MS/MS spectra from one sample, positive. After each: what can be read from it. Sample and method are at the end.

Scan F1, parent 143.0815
68.0337 (44)
69.0333 (43) (C4H5O+ (C2H6N2O lost))
81.0444 (115) (C4H5N2+ (C2H6O2 lost))
85.0390 (44) (C3H5N2O+ (C3H6O lost))
87.9064 (38)
89.9091 (44)
96.0680 (637)
97.0758 (370) (C5H9N2+ (CH2O2 lost))
125.0706 (999) (C6H9N2O+ (H2O lost))
130.1174 (40)
-> Likely formula C6H10N2O2 ([M+H]+, ion C6H11N2O2+). (p = 0.90). RT = 1.1 min.
Candidates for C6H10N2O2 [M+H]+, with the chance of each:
[5-(hydrazinylmethyl)furan-2-yl]methanol, NNCc1ccc(CO)o1, p=0.09
1-(1-methylimidazol-4-yl)ethane-1,2-diol, Cn1cnc(C(O)CO)c1, p=0.09
not listed, p=0.82

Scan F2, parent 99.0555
71.0603 (230) (C3H7N2+ (CO lost))
72.0442 (24) (C3H6NO+ (HCN lost))
82.0287 (197) (C4H4NO+ (NH3 lost))
99.0551 (999) (C4H7N2O+ precursor)
-> Likely formula C4H6N2O ([M+H]+, ion C4H7N2O+). (p = 0.91). RT = 1.5 min.
Candidates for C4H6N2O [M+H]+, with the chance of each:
4-methyl-1,3-oxazol-5-amine, Cc1ncoc1N, p=0.14
not listed, p=0.86

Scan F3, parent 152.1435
81.0697 (51) (C6H9+ (C4H9N lost))
84.0806 (23) (C5H10N+ (C5H8 lost))
93.0697 (57) (C7H9+ (C3H9N lost))
94.0648 (24) (C6H8N+ (C4H10 lost))
95.0727 (28)
96.0802 (30) (C6H10N+ (C4H8 lost))
105.0695 (30)
108.0805 (32) (C7H10N+ (C3H8 lost))
110.0960 (65) (C7H12N+ (C3H6 lost))
121.1008 (182) (C9H13+ (CH5N lost))
122.0953 (23) (C8H12N+ (C2H6 lost))
123.1165 (104) (C9H15+ (CH3N lost))
152.1429 (999) (C10H18N+ precursor)
-> Likely formula C10H17N ([M+H]+, ion C10H18N+). (p = 0.70). RT = 1.8 min

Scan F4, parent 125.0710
81.0446 (347) (C4H5N2+ (C2H4O lost))
84.0441 (31)
95.0601 (24)
96.0681 (999)
97.0759 (526) (C5H9N2+ (CO lost))
125.0706 (768) (C6H9N2O+ precursor)
-> Likely formula C6H8N2O ([M+H]+, ion C6H9N2O+). Class: Azoles. (p = 0.98). RT = 1.9 min.
Candidates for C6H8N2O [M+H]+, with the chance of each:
2-(3-methylimidazol-4-yl)acetaldehyde, Cn1cncc1CC=O, p=0.25
Cn1cnc(CC=O)c1, p=0.19
4-methylpyrazine-1-carbaldehyde, CN1C=CN(C=O)C=C1, p=0.03
not listed, p=0.53

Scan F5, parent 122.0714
64.9879 (46)
65.9694 (46)
68.0492 (67) (C4H6N+ (C2H2N2 lost))
80.9476 (102)
81.0443 (91) (C4H5N2+ (C2H3N lost))
95.0602 (999) (C5H7N2+ (HCN lost))
104.0704 (63)
122.0709 (353) (C6H8N3+ precursor)
-> Likely formula C6H7N3 ([M+H]+, ion C6H8N3+). (p = 0.96). RT = 3.6 min

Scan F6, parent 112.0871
68.0492 (115) (C4H6N+ (CH4N2 lost))
83.0601 (102) (C4H7N2+ (CH3N lost))
85.0589 (41)
91.9700 (43)
95.0603 (999) (C5H7N2+ (NH3 lost))
101.9239 (44)
112.0866 (160) (C5H10N3+ precursor)
-> [M+H]+ of C5H9N3: Histamine, NCCc1c[nH]cn1, or an isomer much like it. Class: Organonitrogen compounds. (p = 0.93). RT = 6.2 min.
Candidates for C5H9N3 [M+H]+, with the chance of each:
Histamine, NCCc1c[nH]cn1, p=0.48
not listed, p=0.52

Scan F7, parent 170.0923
68.0493 (31) (C4H6N+)
80.0492 (21)
81.0446 (41) (C4H5N2+ (C3H7NO2 lost))
83.0603 (211) (C4H7N2+ (C3H5NO2 lost))
93.0569 (22)
96.0681 (125)
97.0761 (74) (C5H9N2+ (C2H3NO2 lost))
109.0758 (148) (C6H9N2+ (CH3NO2 lost))
124.0866 (999) (C6H10N3+ (CH2O2 lost))
125.0704 (28) (C6H9N2O+ (CH3NO lost))
170.0913 (113) (C7H12N3O2+ precursor)
-> [M+H]+ of 1-Methyl-L-histidine (C7H11N3O2); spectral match. Cn1cnc(CC(N)C(=O)O)c1 Could also be alpha-Methylhistidine (CC(N)(Cc1c[nH]cn1)C(=O)O). RT = 8.4 min

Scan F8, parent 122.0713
68.0495 (39)
80.9476 (31)
95.0603 (999) (C5H7N2+ (HCN lost))
104.0703 (112)
107.1390 (33)
115.9261 (33)
122.0710 (309) (C6H8N3+ precursor)
-> Likely formula C6H7N3 ([M+H]+, ion C6H8N3+). (p = 0.95). RT = 8.5 min.
Candidates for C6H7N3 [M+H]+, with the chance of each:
2-(1H-imidazol-5-yl)propanenitrile, CC(C#N)c1cnc[nH]1, p=0.04
2-(5-methyl-1H-imidazol-4-yl)acetonitrile, Cc1[nH]cnc1CC#N, p=0.04
5-(2-isocyanoethyl)-1H-imidazole, [C-]#[N+]CCc1cnc[nH]1, p=0.04
not listed, p=0.88

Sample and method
Mass spectrometer: Thermo Fusion
Method: positive ion mode
Run type: standard
Material: metabolite standards
Title: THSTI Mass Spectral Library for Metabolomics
